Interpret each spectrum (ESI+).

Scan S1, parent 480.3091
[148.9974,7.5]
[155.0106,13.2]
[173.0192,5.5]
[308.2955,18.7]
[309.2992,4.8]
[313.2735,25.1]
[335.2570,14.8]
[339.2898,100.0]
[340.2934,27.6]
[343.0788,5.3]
LPE 18:1, C23H46NO7P, [M+H]+; lysophosphatidylethanolamine by its class-specific fragments. Double-bond position and branching are not determined. RT 7.2 min.
Assigned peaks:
  339.2898: C21H39O3+
  335.2570: C21H35O3+
  313.2735: C19H37O3+
  308.2955: C20H38NO+
  155.0106: C3H8O5P+

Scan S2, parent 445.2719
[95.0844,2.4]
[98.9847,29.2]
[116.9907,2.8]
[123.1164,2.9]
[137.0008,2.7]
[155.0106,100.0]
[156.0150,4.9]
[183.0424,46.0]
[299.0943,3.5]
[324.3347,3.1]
The ion is C23H42O6P+. This ion alone may not settle the call. RT 7.5 min.
Assigned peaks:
  183.0424: C5H12O5P+
  155.0106: C3H8O5P+
  98.9847: H4O4P+

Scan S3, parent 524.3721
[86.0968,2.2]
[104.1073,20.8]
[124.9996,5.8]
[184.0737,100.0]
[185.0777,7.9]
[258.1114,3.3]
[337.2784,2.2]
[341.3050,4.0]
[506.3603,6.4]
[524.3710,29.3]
Fragments are those of a lysophosphatidylcholine. Mass fits LPC 18:0, C26H54NO7P, as [M+H]+. The spectrum gives chain length, not branching or attachment site. RT 7.6 min.
Assigned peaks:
  524.3710: C26H55NO7P+ precursor
  506.3603: C26H53NO6P+ (H2O lost)
  184.0737: C5H15NO4P+
  124.9996: C2H6O4P+
  104.1073: C5H14NO+

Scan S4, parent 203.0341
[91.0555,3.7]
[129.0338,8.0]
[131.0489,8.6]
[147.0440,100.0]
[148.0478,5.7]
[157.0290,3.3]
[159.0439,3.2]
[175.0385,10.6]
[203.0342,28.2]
The ion is C11H7O4+. RT 7.7 min.
Assigned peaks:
  203.0342: C11H7O4+ precursor
  175.0385: C10H7O3+ (CO lost)
  147.0440: C9H7O2+ (C2O2 lost)
  131.0489: C9H7O+ (C2O3 lost)
  129.0338: C9H5O+ (C2H2O3 lost)

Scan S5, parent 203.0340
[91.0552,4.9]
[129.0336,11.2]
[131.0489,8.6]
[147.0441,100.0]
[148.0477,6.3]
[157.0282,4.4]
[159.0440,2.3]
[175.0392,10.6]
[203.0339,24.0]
The ion is C11H7O4+. RT 7.7 min.
Assigned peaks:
  203.0339: C11H7O4+ precursor
  175.0392: C10H7O3+ (CO lost)
  147.0441: C9H7O2+ (C2O2 lost)
  131.0489: C9H7O+ (C2O3 lost)
  129.0336: C9H5O+ (C2H2O3 lost)

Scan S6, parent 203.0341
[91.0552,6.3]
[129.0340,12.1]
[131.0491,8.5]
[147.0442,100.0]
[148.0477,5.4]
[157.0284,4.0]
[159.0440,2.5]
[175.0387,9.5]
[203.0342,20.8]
The ion is C11H7O4+. RT 7.7 min.
Assigned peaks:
  203.0342: C11H7O4+ precursor
  175.0387: C10H7O3+ (CO lost)
  147.0442: C9H7O2+ (C2O2 lost)
  131.0491: C9H7O+ (C2O3 lost)
  129.0340: C9H5O+ (C2H2O3 lost)

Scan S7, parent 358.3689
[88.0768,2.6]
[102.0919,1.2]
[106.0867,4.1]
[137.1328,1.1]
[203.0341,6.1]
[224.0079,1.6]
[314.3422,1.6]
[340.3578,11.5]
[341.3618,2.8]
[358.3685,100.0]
The ion is C22H48NO2+. RT 7.7 min.
Assigned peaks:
  358.3685: C22H48NO2+ precursor
  340.3578: C22H46NO+ (H2O lost)
  314.3422: C20H44NO+ (C2H4O lost)
  137.1328: C10H17+

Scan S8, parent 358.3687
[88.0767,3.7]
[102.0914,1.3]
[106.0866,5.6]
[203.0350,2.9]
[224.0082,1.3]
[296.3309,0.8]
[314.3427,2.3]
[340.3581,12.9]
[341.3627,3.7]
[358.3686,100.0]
The ion is C22H48NO2+. RT 7.8 min.
Assigned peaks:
  358.3686: C22H48NO2+ precursor
  340.3581: C22H46NO+ (H2O lost)
  314.3427: C20H44NO+ (C2H4O lost)
  296.3309: C20H42N+ (C2H6O2 lost)

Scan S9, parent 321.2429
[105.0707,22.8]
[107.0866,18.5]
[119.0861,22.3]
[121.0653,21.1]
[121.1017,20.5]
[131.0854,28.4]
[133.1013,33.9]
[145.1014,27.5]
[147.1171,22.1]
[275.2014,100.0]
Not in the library, but it fragments like 8-[3-oxo-2-[(E)-pent-2-enyl]cyclopenten-1-yl]octanoic acid (CCC=CCC1=C(CCCCCCCC(=O)O)CCC1=O) offset by +28.0313 = +C2H4. Likely C20H32O3, observed as [M+H]+. Treat the relationship as a lead only. RT 7.9 min.
Assigned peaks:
  275.2014: C18H27O2+ (C2H6O lost)
  147.1171: C11H15+
  145.1014: C11H13+
  133.1013: C10H13+
  131.0854: C10H11+
  121.1017: C9H13+
  121.0653: C8H9O+
  119.0861: C9H11+
  107.0866: C8H11+
  105.0707: C8H9+

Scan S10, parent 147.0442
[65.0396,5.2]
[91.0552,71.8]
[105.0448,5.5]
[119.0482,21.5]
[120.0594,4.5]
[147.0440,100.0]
The ion is C9H7O2+. Possibly formed in the source. RT 8.0 min.
Assigned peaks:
  147.0440: C9H7O2+ precursor
  91.0552: C7H7+ (C2O2 lost)

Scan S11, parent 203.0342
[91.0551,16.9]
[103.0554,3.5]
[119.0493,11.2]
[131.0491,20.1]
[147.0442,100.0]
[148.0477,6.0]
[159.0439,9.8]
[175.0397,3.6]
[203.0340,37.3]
The ion is C11H7O4+. Likely class: Coumarins and derivatives. RT 8.0 min.
Assigned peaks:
  203.0340: C11H7O4+ precursor
  159.0439: C10H7O2+ (CO2 lost)
  147.0442: C9H7O2+ (C2O2 lost)
  131.0491: C9H7O+ (C2O3 lost)
  119.0493: C8H7O+ (C3O3 lost)

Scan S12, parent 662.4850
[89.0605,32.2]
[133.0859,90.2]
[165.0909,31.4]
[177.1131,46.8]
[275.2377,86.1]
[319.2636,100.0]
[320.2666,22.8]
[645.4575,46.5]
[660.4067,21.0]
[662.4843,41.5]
C35H68NO10+; most likely C35H64O10 as [M+NH4]+. No structure assigned. RT 8.2 min.
Assigned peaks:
  662.4843: C35H68NO10+ precursor
  645.4575: C35H65O10+ (NH3 lost)
  319.2636: C21H35O2+
  275.2377: C19H31O+
  165.0909: C10H13O2+
Possible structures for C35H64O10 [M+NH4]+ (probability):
  CCCCCCCCCCCc1ccc(OCCOCCOCCOCCOCCOCCOCCOCCOCCO)cc1 (in silico) 0.17
  CCCCCCCCCc1ccc(CCOCCOCCOCCOCCOCCOCCOCCOCCOCCO)cc1 0.03
  other 0.80

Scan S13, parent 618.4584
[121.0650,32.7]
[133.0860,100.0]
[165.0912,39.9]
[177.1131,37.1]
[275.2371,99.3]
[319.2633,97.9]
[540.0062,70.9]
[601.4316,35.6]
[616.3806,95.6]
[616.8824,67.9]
C33H64NO9+; most likely C33H60O9 as [M+NH4]+. No structure assigned. RT 8.2 min.
Assigned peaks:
  601.4316: C33H61O9+ (NH3 lost)
  319.2633: C21H35O2+
  275.2371: C19H31O+
  165.0912: C10H13O2+
  121.0650: C8H9O+
Possible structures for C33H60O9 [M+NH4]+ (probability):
  CCCCCCCCCCCc1ccc(OCCOCCOCCOCCOCCOCCOCCOCCO)cc1 (in silico) 0.20
  other 0.80

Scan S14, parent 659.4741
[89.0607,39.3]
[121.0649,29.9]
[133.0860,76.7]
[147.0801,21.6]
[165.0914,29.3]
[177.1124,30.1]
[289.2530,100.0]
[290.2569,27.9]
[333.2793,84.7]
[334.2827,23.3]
The ion is C36H67O10+. RT 8.4 min.
Assigned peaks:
  333.2793: C22H37O2+
  289.2530: C20H33O+
  165.0914: C10H13O2+
  147.0801: C10H11O+
  121.0649: C8H9O+

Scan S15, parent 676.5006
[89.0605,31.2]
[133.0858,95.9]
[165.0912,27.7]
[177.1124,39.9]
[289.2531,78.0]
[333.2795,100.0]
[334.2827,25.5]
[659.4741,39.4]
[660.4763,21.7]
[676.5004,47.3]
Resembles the [M+NH4]+ spectrum of Nonoxynol-9 (CCCCCCCCCc1ccc(OCCOCCOCCOCCOCCOCCOCCOCCOCCO)cc1, m/z 634.4525); the precursor differs by +C3H6. That gives C36H66O10 ([M+NH4]+). The formula is firmer than the structure. RT 8.5 min.
Assigned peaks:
  676.5004: C36H70NO10+ precursor
  659.4741: C36H67O10+ (NH3 lost)
  333.2795: C22H37O2+
  289.2531: C20H33O+
  165.0912: C10H13O2+

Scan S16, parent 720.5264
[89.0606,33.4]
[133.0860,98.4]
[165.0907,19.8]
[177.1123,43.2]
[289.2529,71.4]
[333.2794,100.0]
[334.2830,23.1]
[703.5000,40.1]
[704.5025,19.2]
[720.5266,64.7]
C38H74NO11+; most likely C38H70O11 as [M+NH4]+. No structure assigned. RT 8.5 min.
Assigned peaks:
  720.5266: C38H74NO11+ precursor
  703.5000: C38H71O11+ (NH3 lost)
  333.2794: C22H37O2+
  289.2529: C20H33O+
  165.0907: C10H13O2+
Possible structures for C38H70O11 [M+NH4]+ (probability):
  CCCCCCCCCCCCc1ccc(OCCOCCOCCOCCOCCOCCOCCOCCOCCOCCO)cc1 (in silico) 0.15
  other 0.85

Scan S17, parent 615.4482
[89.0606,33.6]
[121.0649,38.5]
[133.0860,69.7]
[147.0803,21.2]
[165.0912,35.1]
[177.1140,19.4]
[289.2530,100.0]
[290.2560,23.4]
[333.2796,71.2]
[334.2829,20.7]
C34H63O9+; most likely C34H62O9 as [M+H]+. No structure assigned. RT 8.5 min.
Assigned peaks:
  333.2796: C22H37O2+
  289.2530: C20H33O+
  165.0912: C10H13O2+
  147.0803: C10H11O+
  121.0649: C8H9O+
Possible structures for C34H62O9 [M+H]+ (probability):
  CCCCCCCCCCCCc1ccc(OCCOCCOCCOCCOCCOCCOCCOCCO)cc1 (in silico) 0.14
  other 0.86

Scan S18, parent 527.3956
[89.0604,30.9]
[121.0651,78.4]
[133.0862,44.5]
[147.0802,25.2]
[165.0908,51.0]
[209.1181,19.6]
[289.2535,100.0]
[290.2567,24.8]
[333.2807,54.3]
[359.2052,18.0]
C30H55O7+; most likely C30H54O7 as [M+H]+. No structure assigned. RT 8.5 min.
Assigned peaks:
  289.2535: C20H33O+
  209.1181: C12H17O3+
  165.0908: C10H13O2+
  147.0802: C10H11O+
  121.0651: C8H9O+
Possible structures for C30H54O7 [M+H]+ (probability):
  CCCCCCCCCCCCc1ccccc1OCCOCCOCCOCCOCCOCCO 0.11
  CCCCCCCCCCCCc1ccc(OCCOCCOCCOCCOCCOCCO)cc1 (in silico) 0.08
  other 0.81

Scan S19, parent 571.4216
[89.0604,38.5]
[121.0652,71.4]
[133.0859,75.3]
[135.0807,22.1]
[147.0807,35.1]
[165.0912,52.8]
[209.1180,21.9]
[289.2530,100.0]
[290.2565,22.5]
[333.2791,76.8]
C32H59O8+; most likely C32H58O8 as [M+H]+. No structure assigned. RT 8.6 min.
Assigned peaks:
  333.2791: C22H37O2+
  289.2530: C20H33O+
  209.1180: C12H17O3+
  165.0912: C10H13O2+
  147.0807: C10H11O+
  135.0807: C9H11O+
  121.0652: C8H9O+
Possible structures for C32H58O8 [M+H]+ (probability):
  CCCCCCCCCCCCc1ccc(OCCOCCOCCOCCOCCOCCOCCO)cc1 0.43
  other 0.57

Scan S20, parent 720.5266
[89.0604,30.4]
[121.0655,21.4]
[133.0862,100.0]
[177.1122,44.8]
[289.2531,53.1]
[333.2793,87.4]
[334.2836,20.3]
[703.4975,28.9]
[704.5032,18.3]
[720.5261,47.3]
C38H74NO11+; most likely C38H70O11 as [M+NH4]+. No structure assigned. RT 8.6 min.
Assigned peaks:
  720.5261: C38H74NO11+ precursor
  703.4975: C38H71O11+ (NH3 lost)
  333.2793: C22H37O2+
  289.2531: C20H33O+
  121.0655: C8H9O+
Possible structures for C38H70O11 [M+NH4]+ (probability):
  CCCCCCCCCCCCc1ccc(OCCOCCOCCOCCOCCOCCOCCOCCOCCOCCO)cc1 (in silico) 0.15
  other 0.85

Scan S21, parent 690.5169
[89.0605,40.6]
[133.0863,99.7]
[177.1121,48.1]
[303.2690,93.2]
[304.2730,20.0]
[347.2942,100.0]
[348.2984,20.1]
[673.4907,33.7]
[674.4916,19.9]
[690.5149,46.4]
Level 3: related to the [M+NH4]+ ion of Nonoxynol-9, CCCCCCCCCc1ccc(OCCOCCOCCOCCOCCOCCOCCOCCOCCO)cc1, with +C4H8 (+56.0626 Da). So [M+NH4]+ of C37H68O10. The link is tentative. RT 8.7 min.
Assigned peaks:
  690.5149: C37H72NO10+ precursor
  673.4907: C37H69O10+ (NH3 lost)
  347.2942: C23H39O2+
  303.2690: C21H35O+

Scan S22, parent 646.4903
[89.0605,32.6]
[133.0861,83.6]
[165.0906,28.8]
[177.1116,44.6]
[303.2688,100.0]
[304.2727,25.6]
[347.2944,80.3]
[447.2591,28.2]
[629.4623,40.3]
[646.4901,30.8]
C35H68NO9+; most likely C35H64O9 as [M+NH4]+. No structure assigned. RT 8.7 min.
Assigned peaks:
  646.4901: C35H68NO9+ precursor
  629.4623: C35H65O9+ (NH3 lost)
  447.2591: C22H39O9+
  347.2944: C23H39O2+
  303.2688: C21H35O+
  165.0906: C10H13O2+
Possible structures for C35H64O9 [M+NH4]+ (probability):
  CCCCCCCCCCCCCc1ccc(OCCOCCOCCOCCOCCOCCOCCOCCO)cc1 (in silico) 0.18
  other 0.82

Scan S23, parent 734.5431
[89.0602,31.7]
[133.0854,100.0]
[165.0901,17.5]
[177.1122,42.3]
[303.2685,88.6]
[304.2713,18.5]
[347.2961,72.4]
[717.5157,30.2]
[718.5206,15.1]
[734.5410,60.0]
C39H76NO11+; most likely C39H72O11 as [M+NH4]+. No structure assigned. RT 8.7 min.
Assigned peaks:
  734.5410: C39H76NO11+ precursor
  717.5157: C39H73O11+ (NH3 lost)
  347.2961: C23H39O2+
  303.2685: C21H35O+
Possible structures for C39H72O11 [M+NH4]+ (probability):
  CCCCCCCCCCCCCc1ccc(OCCOCCOCCOCCOCCOCCOCCOCCOCCOCCO)cc1 (in silico) 0.12
  other 0.88

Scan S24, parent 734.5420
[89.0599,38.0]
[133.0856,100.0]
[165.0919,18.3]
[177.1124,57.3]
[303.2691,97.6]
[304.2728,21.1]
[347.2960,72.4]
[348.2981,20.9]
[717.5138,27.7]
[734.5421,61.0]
C39H76NO11+; most likely C39H72O11 as [M+NH4]+. No structure assigned. RT 8.8 min.
Assigned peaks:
  734.5421: C39H76NO11+ precursor
  717.5138: C39H73O11+ (NH3 lost)
  347.2960: C23H39O2+
  303.2691: C21H35O+
  165.0919: C10H13O2+
Possible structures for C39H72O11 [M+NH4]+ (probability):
  CCCCCCCCCCCCCc1ccc(OCCOCCOCCOCCOCCOCCOCCOCCOCCOCCO)cc1 (in silico) 0.12
  other 0.88

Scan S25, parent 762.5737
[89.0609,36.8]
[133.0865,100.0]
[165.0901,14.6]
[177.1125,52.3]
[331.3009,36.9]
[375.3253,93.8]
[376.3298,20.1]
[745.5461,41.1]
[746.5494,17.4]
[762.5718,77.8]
C41H80NO11+; most likely C41H76O11 as [M+NH4]+. No structure assigned. RT 9.3 min.
Assigned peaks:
  762.5718: C41H80NO11+ precursor
  745.5461: C41H77O11+ (NH3 lost)
  375.3253: C25H43O2+
  331.3009: C23H39O+
Possible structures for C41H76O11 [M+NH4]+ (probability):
  CCCCCCCCCCCCCCCc1ccc(OCCOCCOCCOCCOCCOCCOCCOCCOCCOCCO)cc1 (in silico) 0.12
  CCCCCCCCCCCCCCCc1cccc(OCCOCCOCCOCCOCCOCCOCCOCCOCCOCCO)c1 (in silico) 0.03
  other 0.85

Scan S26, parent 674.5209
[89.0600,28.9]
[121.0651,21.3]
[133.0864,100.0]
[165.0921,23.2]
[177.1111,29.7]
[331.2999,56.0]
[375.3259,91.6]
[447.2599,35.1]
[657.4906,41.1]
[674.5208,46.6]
C37H72NO9+; most likely C37H68O9 as [M+NH4]+. No structure assigned. RT 9.3 min.
Assigned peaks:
  674.5208: C37H72NO9+ precursor
  447.2599: C22H39O9+
  331.2999: C23H39O+
  165.0921: C10H13O2+
  121.0651: C8H9O+
Possible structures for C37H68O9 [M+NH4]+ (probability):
  CCCCCCCCCCCCCCCc1ccc(OCCOCCOCCOCCOCCOCCOCCOCCO)cc1 (in silico) 0.14
  other 0.86

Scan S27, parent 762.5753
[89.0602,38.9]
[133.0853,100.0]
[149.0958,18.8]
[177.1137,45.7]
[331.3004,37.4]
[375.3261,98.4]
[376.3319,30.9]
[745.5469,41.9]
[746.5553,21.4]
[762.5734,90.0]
C41H80NO11+; most likely C41H76O11 as [M+NH4]+. No structure assigned. RT 9.3 min.
Assigned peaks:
  762.5734: C41H80NO11+ precursor
  745.5469: C41H77O11+ (NH3 lost)
  375.3261: C25H43O2+
  331.3004: C23H39O+
  149.0958: C10H13O+
Possible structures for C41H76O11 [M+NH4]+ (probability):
  CCCCCCCCCCCCCCCc1ccc(OCCOCCOCCOCCOCCOCCOCCOCCOCCOCCO)cc1 (in silico) 0.12
  CCCCCCCCCCCCCCCc1cccc(OCCOCCOCCOCCOCCOCCOCCOCCOCCOCCO)c1 (in silico) 0.03
  other 0.85

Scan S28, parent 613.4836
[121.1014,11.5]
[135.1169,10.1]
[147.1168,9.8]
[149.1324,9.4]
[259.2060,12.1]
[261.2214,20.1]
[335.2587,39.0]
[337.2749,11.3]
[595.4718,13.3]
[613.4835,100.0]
The ion is C39H65O5+. RT 9.6 min.
Assigned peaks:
  613.4835: C39H65O5+ precursor
  595.4718: C39H63O4+ (H2O lost)
  337.2749: C21H37O3+
  335.2587: C21H35O3+
  261.2214: C18H29O+
  259.2060: C18H27O+
  149.1324: C11H17+
  147.1168: C11H15+
  135.1169: C10H15+
  121.1014: C9H13+

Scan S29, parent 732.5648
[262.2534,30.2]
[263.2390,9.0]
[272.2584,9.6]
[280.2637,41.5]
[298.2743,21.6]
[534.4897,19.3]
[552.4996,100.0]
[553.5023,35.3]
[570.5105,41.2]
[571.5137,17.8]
C40H78NO10+; most likely C40H77NO10 as [M+H]+. No structure assigned. RT 9.7 min.
Assigned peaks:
  570.5105: C34H68NO5+
  552.4996: C34H66NO4+
  534.4897: C34H64NO3+
  298.2743: C18H36NO2+
  280.2637: C18H34NO+
  272.2584: C16H34NO2+
  262.2534: C18H32N+

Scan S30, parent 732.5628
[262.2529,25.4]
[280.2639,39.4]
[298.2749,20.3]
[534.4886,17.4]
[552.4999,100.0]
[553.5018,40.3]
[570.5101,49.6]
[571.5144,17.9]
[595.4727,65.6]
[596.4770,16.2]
C40H78NO10+; most likely C40H77NO10 as [M+H]+. No structure assigned. RT 9.7 min.
Assigned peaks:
  570.5101: C34H68NO5+
  552.4999: C34H66NO4+
  534.4886: C34H64NO3+
  298.2749: C18H36NO2+
  280.2639: C18H34NO+
  262.2529: C18H32N+

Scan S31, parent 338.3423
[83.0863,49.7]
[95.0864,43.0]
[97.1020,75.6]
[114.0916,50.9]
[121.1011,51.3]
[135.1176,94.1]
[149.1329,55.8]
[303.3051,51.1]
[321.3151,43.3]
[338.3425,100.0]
Lipid FA 22:1 amide (C22H43NO, [M+H]+), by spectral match. Double-bond position and branching are not determined. RT 9.7 min.
Assigned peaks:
  338.3425: C22H44NO+ precursor
  321.3151: C22H41O+ (NH3 lost)
  303.3051: C22H39+ (H2O + NH3 lost)
  149.1329: C11H17+
  135.1176: C10H15+
  121.1011: C9H13+
  114.0916: C6H12NO+
  97.1020: C7H13+
  95.0864: C7H11+
  83.0863: C6H11+

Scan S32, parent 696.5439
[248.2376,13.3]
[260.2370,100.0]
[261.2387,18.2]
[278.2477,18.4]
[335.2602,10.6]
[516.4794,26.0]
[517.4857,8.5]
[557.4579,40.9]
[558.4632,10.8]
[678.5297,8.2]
C40H74NO8+; most likely C40H73NO8 as [M+H]+. No structure assigned. RT 9.8 min.
Assigned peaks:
  678.5297: C40H72NO7+ (H2O lost)
  516.4794: C34H62NO2+
  335.2602: C24H33N+•
  278.2477: C18H32NO+
  260.2370: C18H30N+
  248.2376: C17H30N+

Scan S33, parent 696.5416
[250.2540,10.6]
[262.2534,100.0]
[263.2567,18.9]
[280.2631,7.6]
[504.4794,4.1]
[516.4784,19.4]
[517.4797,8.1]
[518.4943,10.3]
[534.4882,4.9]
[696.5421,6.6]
C40H74NO8+; most likely C40H73NO8 as [M+H]+. No structure assigned. RT 10.0 min.
Assigned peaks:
  696.5421: C40H74NO8+ precursor
  534.4882: C34H64NO3+
  518.4943: C34H64NO2+
  516.4784: C34H62NO2+
  504.4794: C33H62NO2+
  280.2631: C18H34NO+
  262.2534: C18H32N+
  250.2540: C17H32N+

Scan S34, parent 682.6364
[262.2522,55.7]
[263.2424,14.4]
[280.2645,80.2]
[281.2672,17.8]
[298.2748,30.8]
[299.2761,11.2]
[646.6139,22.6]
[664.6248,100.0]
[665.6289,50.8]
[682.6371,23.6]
C42H84NO5+; most likely C42H83NO5 as [M+H]+. No structure assigned. RT 10.1 min.
Assigned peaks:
  682.6371: C42H84NO5+ precursor
  664.6248: C42H82NO4+ (H2O lost)
  646.6139: C42H80NO3+ (2 H2O lost)
  298.2748: C18H36NO2+
  280.2645: C18H34NO+
  262.2522: C18H32N+

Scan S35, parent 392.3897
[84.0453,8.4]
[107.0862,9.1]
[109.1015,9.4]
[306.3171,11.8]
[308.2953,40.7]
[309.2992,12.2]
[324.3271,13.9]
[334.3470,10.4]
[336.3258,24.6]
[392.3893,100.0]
C26H50NO+ fits the precursor and fragments; [M+H]+ of C26H49NO. Structure not assigned. RT 10.1 min.
Assigned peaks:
  392.3893: C26H50NO+ precursor
  336.3258: C22H42NO+ (C4H8 lost)
  334.3470: C23H44N+ (C3H6O lost)
  324.3271: C21H42NO+ (C5H8 lost)
  308.2953: C20H38NO+ (C6H12 lost)
  109.1015: C8H13+
  107.0862: C8H11+
  84.0453: C4H6NO+

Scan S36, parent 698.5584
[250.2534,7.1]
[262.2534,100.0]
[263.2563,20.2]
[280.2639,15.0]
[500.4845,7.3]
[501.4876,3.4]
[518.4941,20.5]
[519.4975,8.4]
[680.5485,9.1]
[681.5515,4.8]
C40H76NO8+; most likely C40H75NO8 as [M+H]+. No structure assigned. Likely class: Sphingolipids. RT 10.1 min.
Assigned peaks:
  680.5485: C40H74NO7+ (H2O lost)
  518.4941: C34H64NO2+
  500.4845: C34H62NO+
  280.2639: C18H34NO+
  262.2534: C18H32N+
  250.2534: C17H32N+

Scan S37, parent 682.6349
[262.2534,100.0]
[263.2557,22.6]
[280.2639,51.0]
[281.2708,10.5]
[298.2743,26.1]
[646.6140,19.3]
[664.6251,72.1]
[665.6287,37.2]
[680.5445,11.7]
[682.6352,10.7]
C42H84NO5+; most likely C42H83NO5 as [M+H]+. No structure assigned. Likely class: Sphingolipids. RT 10.2 min.
Assigned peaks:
  682.6352: C42H84NO5+ precursor
  664.6251: C42H82NO4+ (H2O lost)
  646.6140: C42H80NO3+ (2 H2O lost)
  298.2743: C18H36NO2+
  280.2639: C18H34NO+
  262.2534: C18H32N+

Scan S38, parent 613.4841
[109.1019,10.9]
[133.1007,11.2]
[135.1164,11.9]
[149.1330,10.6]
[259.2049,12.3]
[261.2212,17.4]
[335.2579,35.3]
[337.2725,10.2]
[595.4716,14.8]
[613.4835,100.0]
C39H65O5+; most likely C39H64O5 as [M+H]+. No structure assigned. Likely class: Glycerolipids. RT 10.2 min.
Assigned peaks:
  613.4835: C39H65O5+ precursor
  595.4716: C39H63O4+ (H2O lost)
  335.2579: C21H35O3+
  261.2212: C18H29O+
  259.2049: C18H27O+
  149.1330: C11H17+
  135.1164: C10H15+
  133.1007: C10H13+
  109.1019: C8H13+

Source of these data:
Source given for the study: food metagenome
Mass spectrometer: maXis
Setting: solid material, frozen
Material: Lemon_peel
Method: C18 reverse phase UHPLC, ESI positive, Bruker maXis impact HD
Extract: ethanol-water (19:1)
Food category: food_source_plant
Title: GFOP - Food - Beverage - Data set 1
